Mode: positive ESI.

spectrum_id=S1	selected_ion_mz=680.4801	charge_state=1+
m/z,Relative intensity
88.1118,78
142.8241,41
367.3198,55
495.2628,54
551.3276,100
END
The ion is C42H67NO4P+. Another ion of the same compound would help confirm this. RT 18.7 min. CE 30.

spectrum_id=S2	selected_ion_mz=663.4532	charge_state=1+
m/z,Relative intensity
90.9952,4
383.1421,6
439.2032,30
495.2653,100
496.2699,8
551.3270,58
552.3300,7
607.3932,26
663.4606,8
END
Fragments: 551.3270 C34H48O4P+, 495.2653 C30H40O4P+, 439.2032 C26H32O4P+. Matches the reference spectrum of Tris(2,4-di-tert-butylphenyl)phosphate. Formula C42H63O4P, ion [M+H]+, structure CC(C)(C)c1ccc(OP(=O)(Oc2ccc(C(C)(C)C)cc2C(C)(C)C)Oc2ccc(C(C)(C)C)cc2C(C)(C)C)c(C(C)(C)C)c1. RT 18.7 min. CE 30.

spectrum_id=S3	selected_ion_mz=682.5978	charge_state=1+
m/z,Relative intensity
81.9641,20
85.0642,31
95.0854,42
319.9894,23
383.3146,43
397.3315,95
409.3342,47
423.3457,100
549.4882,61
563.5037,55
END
Peaks explained: 549.4882 C35H65O4+, 423.3457 C26H47O4+, 397.3315 C24H45O4+. [M+NH4]+ of TG 38:1, C41H76O6 (rule-based lipid annotation). RT 18.7 min. CE 30.

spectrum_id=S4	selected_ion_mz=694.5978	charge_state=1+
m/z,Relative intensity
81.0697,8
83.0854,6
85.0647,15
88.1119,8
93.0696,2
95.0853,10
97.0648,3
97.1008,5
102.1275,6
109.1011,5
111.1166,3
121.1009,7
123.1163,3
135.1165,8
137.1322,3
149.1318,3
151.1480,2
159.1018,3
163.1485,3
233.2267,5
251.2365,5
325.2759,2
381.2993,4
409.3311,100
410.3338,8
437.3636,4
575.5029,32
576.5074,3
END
Fragments: 575.5029 C37H67O4+, 409.3311 C25H45O4+. The ion is C42H80NO6+. Class: Glycerolipids. RT 18.7 min. CE 30.

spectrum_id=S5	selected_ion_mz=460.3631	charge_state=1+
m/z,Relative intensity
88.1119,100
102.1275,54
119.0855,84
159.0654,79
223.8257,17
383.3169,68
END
The ion is C25H50NO6+. RT 18.7 min. CE 30.

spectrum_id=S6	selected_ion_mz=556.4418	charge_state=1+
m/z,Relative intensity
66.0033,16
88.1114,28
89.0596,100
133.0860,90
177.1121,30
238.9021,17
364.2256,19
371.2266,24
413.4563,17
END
Assigned ions: 177.1121 C8H17O4+, 133.0860 C6H13O3+, 89.0596 C4H9O2+. The ion is C28H62NO9+. RT 18.7 min. CE 30.

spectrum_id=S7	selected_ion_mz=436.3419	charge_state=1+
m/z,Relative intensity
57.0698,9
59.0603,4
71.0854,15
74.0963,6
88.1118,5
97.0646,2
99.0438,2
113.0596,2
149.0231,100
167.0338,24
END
Fragments: 167.0338 C8H7O4+, 149.0231 C8H5O3+, 71.0854 C5H11+, 57.0698 C4H9+. Likely formula C26H42O4 ([M+NH4]+, ion C26H46NO4+). Class: Benzene and substituted derivatives. RT 18.7 min. CE 30.

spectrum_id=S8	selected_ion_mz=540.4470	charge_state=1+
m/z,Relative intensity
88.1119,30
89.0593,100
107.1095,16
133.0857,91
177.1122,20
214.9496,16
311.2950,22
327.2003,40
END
The ion is C28H62NO8+. RT 18.7 min. CE 30.

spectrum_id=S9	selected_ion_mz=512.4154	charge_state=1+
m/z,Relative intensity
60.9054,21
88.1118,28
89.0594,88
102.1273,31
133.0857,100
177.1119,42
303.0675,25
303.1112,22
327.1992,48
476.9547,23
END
Main product ions: 177.1119 C8H17O4+, 133.0857 C6H13O3+, 89.0594 C4H9O2+. The ion is C26H58NO8+. RT 18.7 min. CE 30.

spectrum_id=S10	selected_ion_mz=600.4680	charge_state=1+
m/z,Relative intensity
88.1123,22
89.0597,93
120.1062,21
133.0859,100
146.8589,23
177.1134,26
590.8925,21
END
Assigned ions: 133.0859 C6H13O3+, 89.0597 C4H9O2+. The ion is C30H66NO10+. RT 18.7 min. CE 30.

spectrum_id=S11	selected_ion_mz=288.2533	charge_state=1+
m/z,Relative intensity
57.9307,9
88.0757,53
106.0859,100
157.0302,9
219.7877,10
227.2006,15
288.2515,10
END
Peaks explained: 227.2006 C14H27O2+, 106.0859 C4H12NO2+, 88.0757 C4H10NO+. [M+H]+ of C16H33NO3: Lauryl diethanolamide, CCCCCCCCCCCC(=O)N(CCO)CCO, or an isomer much like it. RT 18.7 min. CE 30.
Structure candidates for C16H33NO3 [M+H]+, most likely first: Lauryl diethanolamide, CCCCCCCCCCCC(=O)N(CCO)CCO 16% | not listed 84%

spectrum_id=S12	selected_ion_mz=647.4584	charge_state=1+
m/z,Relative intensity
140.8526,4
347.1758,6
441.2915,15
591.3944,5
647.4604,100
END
Fragments: 591.3944 C38H56O3P+, 347.1758 C20H28O3P+. The ion is C42H64O3P+. Class: Benzene and substituted derivatives. RT 18.7 min. CE 30.
Structure candidates for C42H63O3P [M+H]+, most likely first: Irgafos 168, CC(C)(C)c1ccc(OP(Oc2ccc(C(C)(C)C)cc2C(C)(C)C)Oc2ccc(C(C)(C)C)cc2C(C)(C)C)c(C(C)(C)C)c1 36% | not listed 64%

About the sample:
Species: Caenorhabditis elegans
Mass spectrometer: Thermo Orbitrap ID-X Tribrid
Sample metadata: material: whole worms (day 1 adults); medium: NGM plates with OP50, 51 mM NaCl; method: positive mode lipidomics, C18; time: day 1 adult; genotype: osm-8(dr170) ptr-23(dr180) double mutant; sample source: C.Elegans tissue
Study: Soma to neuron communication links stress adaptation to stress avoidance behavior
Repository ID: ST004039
